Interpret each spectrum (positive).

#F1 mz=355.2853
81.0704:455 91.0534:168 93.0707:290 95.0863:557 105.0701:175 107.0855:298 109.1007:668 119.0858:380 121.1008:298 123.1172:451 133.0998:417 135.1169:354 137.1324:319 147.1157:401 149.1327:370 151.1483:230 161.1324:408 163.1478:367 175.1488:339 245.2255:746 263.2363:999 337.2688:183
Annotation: Ion formula C21H39O4+; adduct and structure open. May be an in-source fragment. Confidence 1.00. Observed at 431 s.
Fragment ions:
m/z 81.0704 C6H9+
m/z 93.0707 C7H9+
m/z 95.0863 C7H11+
m/z 105.0701 C8H9+
m/z 107.0855 C8H11+
m/z 109.1007 C8H13+
m/z 119.0858 C9H11+
m/z 121.1008 C9H13+
m/z 123.1172 C9H15+
m/z 135.1169 C10H15+
m/z 137.1324 C10H17+
m/z 149.1327 C11H17+
m/z 151.1483 C11H19+
m/z 161.1324 C12H17+
m/z 163.1478 C12H19+
m/z 175.1488 C13H19+
m/z 263.2363 C18H31O+ loss of C3H8O3

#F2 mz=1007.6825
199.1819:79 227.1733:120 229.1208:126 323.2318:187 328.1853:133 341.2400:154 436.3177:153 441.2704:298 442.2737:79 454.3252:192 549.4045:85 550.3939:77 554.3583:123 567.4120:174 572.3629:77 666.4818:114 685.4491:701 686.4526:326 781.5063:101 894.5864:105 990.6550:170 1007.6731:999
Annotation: Likely formula C51H90N8O12 ([M+H]+, ion C51H91N8O12+). Class: Peptidomimetics. Confidence 0.96. Observed at 520 s.
Fragment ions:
m/z 227.1733 C8H19N8+
m/z 229.1208 C11H13N6+
m/z 454.3252 C19H44N5O7+
m/z 894.5864 C49H78N6O9+•
m/z 1007.6731 C51H91N8O12+ (precursor)

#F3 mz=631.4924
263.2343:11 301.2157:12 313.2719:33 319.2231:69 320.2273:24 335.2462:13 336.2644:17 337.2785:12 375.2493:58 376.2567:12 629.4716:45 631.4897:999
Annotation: Unassigned. Observed at 644 s.

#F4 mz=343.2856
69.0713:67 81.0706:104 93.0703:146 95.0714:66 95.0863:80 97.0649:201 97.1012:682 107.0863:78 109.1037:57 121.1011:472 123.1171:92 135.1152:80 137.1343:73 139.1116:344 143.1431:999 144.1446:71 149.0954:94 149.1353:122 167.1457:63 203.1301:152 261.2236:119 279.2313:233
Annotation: Likely formula C20H38O4 ([M+H]+, ion C20H39O4+). Confidence 0.92. Observed at 463 s.
Fragment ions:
m/z 81.0706 C6H9+
m/z 93.0703 C7H9+
m/z 95.0863 C7H11+
m/z 97.0649 C6H9O+
m/z 97.1012 C7H13+
m/z 107.0863 C8H11+
m/z 121.1011 C9H13+
m/z 123.1171 C9H15+
m/z 139.1116 C9H15O+
m/z 143.1431 C9H19O+
m/z 149.0954 C10H13O+
m/z 279.2313 C18H31O2+ loss of C2H8O2

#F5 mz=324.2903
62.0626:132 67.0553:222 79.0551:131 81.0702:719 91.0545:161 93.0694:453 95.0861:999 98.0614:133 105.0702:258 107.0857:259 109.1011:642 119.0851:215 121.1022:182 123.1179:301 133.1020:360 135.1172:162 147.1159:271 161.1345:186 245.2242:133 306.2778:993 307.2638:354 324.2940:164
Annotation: Ion formula C20H38NO2+; adduct and structure open. Confidence 1.00. Observed at 462 s.
Fragment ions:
m/z 67.0553 C5H7+
m/z 79.0551 C6H7+
m/z 81.0702 C6H9+
m/z 91.0545 C7H7+
m/z 93.0694 C7H9+
m/z 95.0861 C7H11+
m/z 105.0702 C8H9+
m/z 107.0857 C8H11+
m/z 109.1011 C8H13+
m/z 119.0851 C9H11+
m/z 121.1022 C9H13+
m/z 123.1179 C9H15+
m/z 133.1020 C10H13+
m/z 135.1172 C10H15+
m/z 307.2638 C20H35O2+ loss of NH3
m/z 324.2940 C20H38NO2+ (precursor)

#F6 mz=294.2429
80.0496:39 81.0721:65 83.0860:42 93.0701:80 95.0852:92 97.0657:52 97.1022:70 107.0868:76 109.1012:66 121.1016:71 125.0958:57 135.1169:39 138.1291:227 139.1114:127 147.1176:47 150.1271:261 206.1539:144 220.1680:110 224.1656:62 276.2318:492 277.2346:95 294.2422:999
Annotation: Ion formula C18H32NO2+; adduct and structure open. Confidence 0.99. Observed at 452 s.
Fragment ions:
m/z 80.0496 C5H6N+
m/z 83.0860 C6H11+
m/z 93.0701 C7H9+
m/z 95.0852 C7H11+
m/z 97.0657 C6H9O+
m/z 97.1022 C7H13+
m/z 109.1012 C8H13+
m/z 121.1016 C9H13+
m/z 125.0958 C8H13O+
m/z 135.1169 C10H15+
m/z 139.1114 C9H15O+
m/z 147.1176 C11H15+
m/z 150.1271 C10H16N+
m/z 206.1539 C13H20NO+ loss of C5H12O
m/z 224.1656 C13H22NO2+ loss of C5H10
m/z 276.2318 C18H30NO+ loss of H2O
m/z 294.2422 C18H32NO2+ (precursor)

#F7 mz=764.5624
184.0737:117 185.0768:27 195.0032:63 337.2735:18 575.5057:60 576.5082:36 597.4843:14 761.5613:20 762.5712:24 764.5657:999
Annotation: ether phosphatidylcholine; PC O-36:6; C44H78NO7P; [M+H]+. Observed at 629 s.
Fragment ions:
m/z 184.0737 C5H15NO4P+
m/z 337.2735 C21H37O3+
m/z 575.5057 C37H67O4+
m/z 597.4843 C32H70O7P+
m/z 764.5657 C44H79NO7P+ (precursor)

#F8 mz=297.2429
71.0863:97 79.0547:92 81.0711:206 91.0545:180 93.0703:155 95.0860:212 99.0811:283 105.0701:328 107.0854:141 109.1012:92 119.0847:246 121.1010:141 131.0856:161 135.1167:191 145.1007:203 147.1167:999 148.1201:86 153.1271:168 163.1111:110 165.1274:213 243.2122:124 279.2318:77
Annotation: Likely formula C18H32O3 ([M+H]+, ion C18H33O3+). Confidence 0.80. Observed at 447 s.
Fragment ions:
m/z 71.0863 C5H11+
m/z 79.0547 C6H7+
m/z 91.0545 C7H7+
m/z 93.0703 C7H9+
m/z 95.0860 C7H11+
m/z 99.0811 C6H11O+
m/z 105.0701 C8H9+
m/z 107.0854 C8H11+
m/z 109.1012 C8H13+
m/z 119.0847 C9H11+
m/z 121.1010 C9H13+
m/z 131.0856 C10H11+
m/z 135.1167 C10H15+
m/z 145.1007 C11H13+
m/z 147.1167 C11H15+
m/z 153.1271 C10H17O+
m/z 163.1111 C11H15O+
m/z 165.1274 C11H17O+
m/z 279.2318 C18H31O2+ loss of H2O

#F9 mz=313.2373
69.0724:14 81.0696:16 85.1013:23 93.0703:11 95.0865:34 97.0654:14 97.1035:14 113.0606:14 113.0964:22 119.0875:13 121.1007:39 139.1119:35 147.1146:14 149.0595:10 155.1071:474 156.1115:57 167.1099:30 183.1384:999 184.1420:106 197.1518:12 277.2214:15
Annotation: Likely formula C18H32O4 ([M+H]+, ion C18H33O4+). Confidence 0.92. Observed at 469 s.
Possible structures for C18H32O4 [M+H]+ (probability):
10,12-dioxooctadecanoic acid, CCCCCCC(=O)CC(=O)CCCCCCCCC(=O)O (46%)
not listed (54%)
Fragment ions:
m/z 155.1071 C9H15O2+
m/z 183.1384 C11H19O2+

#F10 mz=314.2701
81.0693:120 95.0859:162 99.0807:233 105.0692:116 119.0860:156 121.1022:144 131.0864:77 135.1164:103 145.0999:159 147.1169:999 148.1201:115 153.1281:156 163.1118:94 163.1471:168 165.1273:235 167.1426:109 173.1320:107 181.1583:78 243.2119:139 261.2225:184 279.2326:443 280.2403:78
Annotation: Likely formula C18H32O3 ([M+NH4]+, ion C18H36NO3+). Class: Fatty Acyls. Confidence 0.92. Observed at 447 s.
Fragment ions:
m/z 81.0693 C6H9+
m/z 95.0859 C7H11+
m/z 99.0807 C6H11O+
m/z 105.0692 C8H9+
m/z 119.0860 C9H11+
m/z 121.1022 C9H13+
m/z 131.0864 C10H11+
m/z 135.1164 C10H15+
m/z 147.1169 C11H15+
m/z 153.1281 C10H17O+
m/z 163.1118 C11H15O+
m/z 165.1273 C11H17O+
m/z 167.1426 C11H19O+
m/z 181.1583 C12H21O+
m/z 243.2119 C18H27+ loss of H9NO3
m/z 261.2225 C18H29O+ loss of 2 H2O + NH3
m/z 279.2326 C18H31O2+ loss of H2O + NH3

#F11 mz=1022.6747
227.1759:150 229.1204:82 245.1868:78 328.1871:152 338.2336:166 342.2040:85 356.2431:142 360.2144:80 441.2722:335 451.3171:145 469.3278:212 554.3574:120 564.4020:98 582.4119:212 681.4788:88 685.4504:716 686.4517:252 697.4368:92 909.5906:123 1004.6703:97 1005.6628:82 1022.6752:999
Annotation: Level 3: C52H91N7O13 | [M+H]+ | Surfactin B or isomer | CC(C)CCCCCCCCC1CC(=O)NC(CCC(=O)O)C(=O)NC(CC(C)C)C(=O)NC(CC(C)C)C(=O)NC(C(C)C)C(=O)NC(CC(=O)O)C(=O)NC(CC(C)C)C(=O)NC(CC(C)C)C(=O)O1 Branching and double-bond position are not determined by this spectrum. Belongs to Peptidomimetics. Observed at 529 s.
Fragment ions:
m/z 227.1759 C12H23N2O2+
m/z 229.1204 C11H13N6+
m/z 245.1868 C12H25N2O3+
m/z 356.2431 C19H34NO5+
m/z 441.2722 C21H37N4O6+
m/z 909.5906 C46H81N6O12+
m/z 1022.6752 C52H92N7O13+ (precursor)

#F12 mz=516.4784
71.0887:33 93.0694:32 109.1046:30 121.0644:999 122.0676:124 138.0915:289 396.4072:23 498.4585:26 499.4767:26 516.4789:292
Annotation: Level 2: C34H61NO2 | [M+H]+ | CCCCCCCCCCCCCCCCCCCCCCCCCC(=O)NCCc1ccc(O)cc1 Chain, branch and double-bond positions are not determined. Belongs to Phenols. Observed at 680 s.
Fragment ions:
m/z 93.0694 C7H9+
m/z 121.0644 C8H9O+
m/z 138.0915 C8H12NO+
m/z 516.4789 C34H62NO2+ (precursor)

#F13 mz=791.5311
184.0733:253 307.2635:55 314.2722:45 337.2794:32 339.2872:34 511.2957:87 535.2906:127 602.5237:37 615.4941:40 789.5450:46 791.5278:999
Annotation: No annotation. Observed at 658 s.

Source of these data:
Source given for the study: food metagenome
Acquired on: maXis
Sample metadata: extract: ethanol-water (19:1); setting: solid material, frozen; method: C18 reverse phase UHPLC, ESI positive, Bruker maXis impact HD; material: Grain_mixture_only_brewing; food category: food_source_plant
Dataset: GFOP - Food - Beverage - Data set 1
Repository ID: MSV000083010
